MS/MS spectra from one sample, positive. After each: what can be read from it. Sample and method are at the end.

spec = Spectrum(spectrum_id="F1", parent_mz=301.1391, z="1+", mz=[255.134, 301.139, 237.123, 199.071, 195.113, 169.061, 181.061, 283.129, 225.123, 241.118, 195.076, 256.137, 213.087, 199.107, 187.071, 151.050, 153.102, 157.061, 139.050, 238.127, 177.066, 219.112], abundance=[1.00, 0.40, 0.37, 0.28, 0.18, 0.10, 0.10, 0.09, 0.09, 0.08, 0.08, 0.06, 0.06, 0.06, 0.05, 0.04, 0.04, 0.03, 0.03, 0.03, 0.03, 0.02], ion=["C12H19N2O4+ (CH2O2 lost)", "C13H21N2O6+ (precursor)", "C12H17N2O3+ (CH2O2 + H2O lost)", "C8H11N2O4+", "C10H15N2O2+", "C7H9N2O3+", "C8H9N2O3+", "C13H19N2O5+ (H2O lost)", "C11H17N2O3+ (C2H4O3 lost)", "C11H17N2O4+ (C2H4O2 lost)", "C9H11N2O3+", "", "C9H13N2O4+ (C4H8O2 lost)", "C9H15N2O3+", "C7H11N2O4+", "C7H7N2O2+", "", "", "", "", "", ""])
Interpretation: Ion C13H21N2O6+, likely [M+H]+ of C13H20N2O6; structure open. Likely class: Carboxylic acids and derivatives. (p = 0.99). Eluted at 2.0 min.

spec = Spectrum(spectrum_id="F2", parent_mz=311.0804, z="1+", mz=[311.081, 156.077, 156.011, 108.044, 245.103, 218.023, 155.069, 230.080, 173.058, 154.061, 127.050, 157.015, 110.060, 157.080, 246.107], abundance=[1.00, 0.56, 0.46, 0.25, 0.18, 0.10, 0.04, 0.03, 0.03, 0.02, 0.02, 0.02, 0.02, 0.02, 0.02], ion=["C12H15N4O4S+ (precursor)", "C6H10N3O2+", "C6H6NO2S+", "C6H6NO+", "C12H13N4O2+ (H2O2S lost)", "C6H8N3O4S+ (C6H7N lost)", "", "", "", "C6H8N3O2+", "C5H7N2O2+", "", "C6H8NO+", "", ""])
Interpretation: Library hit: Sulfadimethoxine; C12H14N4O4S; [M+H]+; c1cc(S(=O)(=O)Nc2cc(OC)nc(OC)n2)ccc1N. Could also be Sulfadoxine (COc1ncnc(NS(=O)(=O)c2ccc(N)cc2)c1OC). Compound class: Benzene and substituted derivatives. Eluted at 3.8 min.

spec = Spectrum(spectrum_id="F3", parent_mz=311.0802, z="1+", mz=[311.081, 156.077, 156.011, 108.044, 245.103, 218.023, 155.069, 173.058, 230.080, 154.061, 127.050, 157.015, 157.080, 110.060, 246.107], abundance=[1.00, 0.60, 0.48, 0.25, 0.17, 0.11, 0.04, 0.04, 0.03, 0.03, 0.02, 0.02, 0.02, 0.02, 0.01], ion=["C12H15N4O4S+ (precursor)", "C6H10N3O2+", "C6H6NO2S+", "C6H6NO+", "C12H13N4O2+ (H2O2S lost)", "C6H8N3O4S+ (C6H7N lost)", "", "", "", "C6H8N3O2+", "C5H7N2O2+", "", "", "C6H8NO+", ""])
Interpretation: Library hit: Sulfadimethoxine; C12H14N4O4S; [M+H]+; COc1cc(NS(=O)(=O)c2ccc(N)cc2)nc(OC)n1. The isomer Sulfadoxine (COc1ncnc(NS(=O)(=O)c2ccc(N)cc2)c1OC) fits about as well. Belongs to Benzene and substituted derivatives. Eluted at 3.9 min.

spec = Spectrum(spectrum_id="F4", parent_mz=282.2786, z="1+", mz=[282.279, 247.242, 265.253, 109.101, 135.117, 114.091, 125.096, 123.080, 121.101, 111.117, 107.085, 111.080, 163.148, 149.132, 123.117, 128.107, 177.164, 100.076, 109.065, 137.096, 151.148, 125.132, 266.255, 101.060, 113.059, 151.076, 153.127, 139.075, 197.953, 175.096, 161.132], abundance=[1.00, 0.43, 0.39, 0.23, 0.20, 0.17, 0.17, 0.16, 0.14, 0.14, 0.14, 0.13, 0.12, 0.12, 0.11, 0.08, 0.08, 0.06, 0.06, 0.06, 0.05, 0.05, 0.05, 0.05, 0.05, 0.05, 0.05, 0.04, 0.04, 0.04, 0.04], ion=["C18H36NO+ (precursor)", "C18H31+ (H2O + NH3 lost)", "C18H33O+ (NH3 lost)", "C8H13+", "C10H15+", "C6H12NO+", "C8H13O+", "C8H11O+", "C9H13+", "C8H15+", "C8H11+", "C7H11O+", "", "C11H17+", "C9H15+", "C7H14NO+", "", "C5H10NO+", "C7H9O+", "C9H13O+", "C11H19+", "C9H17+", "", "", "", "", "C10H17O+", "", "", "", ""])
Interpretation: Composition C18H36NO+; not identified further. (p = 1.00). Eluted at 8.3 min.

spec = Spectrum(spectrum_id="F5", parent_mz=338.3412, z="1+", mz=[338.341, 321.315, 135.117, 121.101, 303.305, 149.132, 109.101, 111.117, 107.085, 114.091, 111.080, 100.076, 123.117, 128.107, 163.148, 125.096, 142.123, 314.735, 322.318, 125.132, 139.112, 314.675, 137.132, 153.127, 156.138, 304.307, 167.143, 314.691, 177.164, 191.179, 205.195, 184.169, 212.201, 233.226, 314.712, 219.211], abundance=[1.00, 0.41, 0.39, 0.36, 0.33, 0.30, 0.27, 0.27, 0.19, 0.17, 0.16, 0.16, 0.14, 0.14, 0.11, 0.10, 0.10, 0.10, 0.08, 0.07, 0.07, 0.07, 0.07, 0.06, 0.06, 0.06, 0.06, 0.05, 0.05, 0.05, 0.05, 0.04, 0.04, 0.04, 0.04, 0.04], ion=["C22H44NO+ (precursor)", "C22H41O+ (NH3 lost)", "C10H15+", "C9H13+", "C22H39+ (H2O + NH3 lost)", "C11H17+", "C8H13+", "C8H15+", "", "C6H12NO+", "", "", "C9H15+", "C7H14NO+", "C12H19+", "", "C8H16NO+", "", "", "C9H17+", "C9H15O+", "", "C10H17+", "C10H17O+", "C9H18NO+", "", "C11H19O+", "", "C13H21+", "", "", "C11H22NO+", "C13H26NO+", "", "", ""])
Interpretation: [M+H]+ of C22H43NO. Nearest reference: FA 22:1 amide; the fit is partial. (fatty acid amide). Eluted at 8.9 min.

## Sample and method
Species: Mus musculus
Acquired on: Q Exactive
Study design: Primary mouse neuronal cultures were fractionated by C18 reversed-phase chromatography and the collected fractions analysed by untargeted LC-MS/MS.
Extract: methanol-water (1:1), C18 fractions
Method: Q Exactive, C18 reverse phase, ESI positive, data-dependent MS/MS
Material: primary neuronal culture
Study: Mice neuronal culture C18-collected fractions
Tags: Mice neuronal cultures
Accession: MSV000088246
